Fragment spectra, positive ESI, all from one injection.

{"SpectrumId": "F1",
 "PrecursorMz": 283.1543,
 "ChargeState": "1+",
 "peaks": [[103.0390, 24, "C4H7O3+ (C11H16O2 lost)"], [125.0598, 15, "C7H9O2+ (C8H14O3 lost)"], [135.0806, 14, "C9H11O+ (C6H12O4 lost)"], [151.0755, 16, "C9H11O2+ (C6H12O3 lost)"], [163.0757, 19, "C10H11O2+ (C5H12O3 lost)"], [163.1119, 100, "C11H15O+ (C4H8O4 lost)"], [181.0863, 29, "C10H13O3+ (C5H10O2 lost)"], [181.1223, 29, "C11H17O2+ (C4H6O3 lost)"], [191.0705, 16], [205.0862, 12, "C12H13O3+ (C3H10O2 lost)"], [209.0810, 88, "C11H13O4+ (C4H10O lost)"], [223.9894, 21], [247.1333, 26, "C15H19O3+ (2 H2O lost)"], [265.1077, 13], [265.1439, 38, "C15H21O4+ (H2O lost)"], [266.1032, 24], [266.1407, 13], [283.1544, 89, "precursor"]]}
Result: The ion is C15H23O5+. Retention time: 5.0 min.

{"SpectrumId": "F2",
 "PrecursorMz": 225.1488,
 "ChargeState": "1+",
 "peaks": [[81.0702, 4], [85.0286, 100, "C4H5O2+ (C9H16O lost)"], [99.0442, 3], [107.0856, 8, "C8H11+ (C5H10O3 lost)"], [121.1013, 7, "C9H13+ (C4H8O3 lost)"], [123.1169, 63, "C9H15+ (C4H6O3 lost)"], [125.0962, 6, "C8H13O+ (C5H8O2 lost)"], [139.1119, 4, "C9H15O+ (C4H6O2 lost)"], [149.0963, 5, "C10H13O+ (C3H8O2 lost)"], [151.0756, 10, "C9H11O2+ (C4H10O lost)"], [167.1068, 7, "C10H15O2+ (C3H6O lost)"], [207.1382, 94, "C13H19O2+ (H2O lost)"], [225.1489, 25, "precursor"]]}
Result: Likely formula C13H20O3 ([M+H]+, ion C13H21O3+). Retention time: 5.1 min.

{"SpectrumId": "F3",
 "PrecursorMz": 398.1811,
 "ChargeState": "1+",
 "peaks": [[229.1225, 17, "C15H17O2+ (C4H11NO6 lost)"], [257.1178, 18, "C16H17O3+ (C3H11NO5 lost)"], [271.1332, 28, "C17H19O3+ (C2H9NO5 lost)"], [285.1125, 15, "C17H17O4+ (C2H11NO4 lost)"], [289.1437, 22, "C17H21O4+ (C2H7NO4 lost)"], [299.1281, 33, "C18H19O4+ (CH9NO4 lost)"], [299.1642, 15], [303.1230, 21, "C17H19O5+ (C2H9NO3 lost)"], [317.1387, 58, "C18H21O5+ (CH7NO3 lost)"], [321.1339, 14, "C17H21O6+ (C2H7NO2 lost)"], [327.1225, 14, "C19H19O5+ (H9NO3 lost)"], [335.1496, 42, "C18H23O6+ (CH5NO2 lost)"], [345.1334, 49, "C19H21O6+ (2 H2O + NH3 lost)"], [345.1706, 29], [363.1443, 100, "C19H23O7+ (H2O + NH3 lost)"], [363.1821, 24], [381.1547, 66, "C19H25O8+ (NH3 lost)"], [398.1810, 15, "precursor"]]}
Result: Likely formula C19H24O8 ([M+NH4]+, ion C19H28NO8+). Retention time: 5.1 min.

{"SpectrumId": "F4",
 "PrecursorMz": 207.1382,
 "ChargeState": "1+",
 "peaks": [[81.0702, 4], [85.0286, 100, "C4H5O2+ (C9H14 lost)"], [105.0698, 4], [119.0857, 6, "C9H11+ (C4H8O2 lost)"], [123.1170, 38, "C9H15+ (C4H4O2 lost)"], [147.0806, 7, "C10H11O+ (C3H8O lost)"], [151.0756, 6, "C9H11O2+ (C4H8 lost)"], [161.0963, 8, "C11H13O+ (C2H6O lost)"], [189.1276, 18, "C13H17O+ (H2O lost)"], [207.1370, 33, "precursor"]]}
Result: The ion is C13H19O2+. Retention time: 5.1 min.

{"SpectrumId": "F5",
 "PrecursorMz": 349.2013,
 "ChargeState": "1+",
 "peaks": [[81.0701, 28, "C6H9+"], [95.0494, 25, "C6H7O+"], [109.0650, 83, "C7H9O+"], [125.0600, 23, "C7H9O2+"], [137.0600, 24, "C8H9O2+"], [151.0755, 25, "C9H11O2+ (C11H18O3 lost)"], [161.0964, 43, "C11H13O+ (C9H16O4 lost)"], [163.1120, 100, "C11H15O+ (C9H14O4 lost)"], [181.1225, 56, "C11H17O2+ (C9H12O3 lost)"], [187.1120, 29, "C13H15O+ (C7H14O4 lost)"], [215.1071, 48, "C14H15O2+ (C6H14O3 lost)"], [233.1175, 61, "C14H17O3+ (C6H12O2 lost)"], [271.1696, 31, "C18H23O2+ (C2H6O3 lost)"], [275.1282, 50, "C16H19O4+ (C4H10O lost)"], [289.1798, 33, "C18H25O3+ (C2H4O2 lost)"], [313.1806, 25, "C20H25O3+ (2 H2O lost)"], [331.1914, 49, "C20H27O4+ (H2O lost)"], [349.2025, 84, "precursor"]]}
Result: The ion is C20H29O5+. Retention time: 5.1 min.

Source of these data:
Source given for the study: Ocean Environmental Samples
Mass spectrometer: Q Exactive
Method: Q Exactive
Dataset: 220420 EcoHABMBARI0421 EnvMetabOrbi
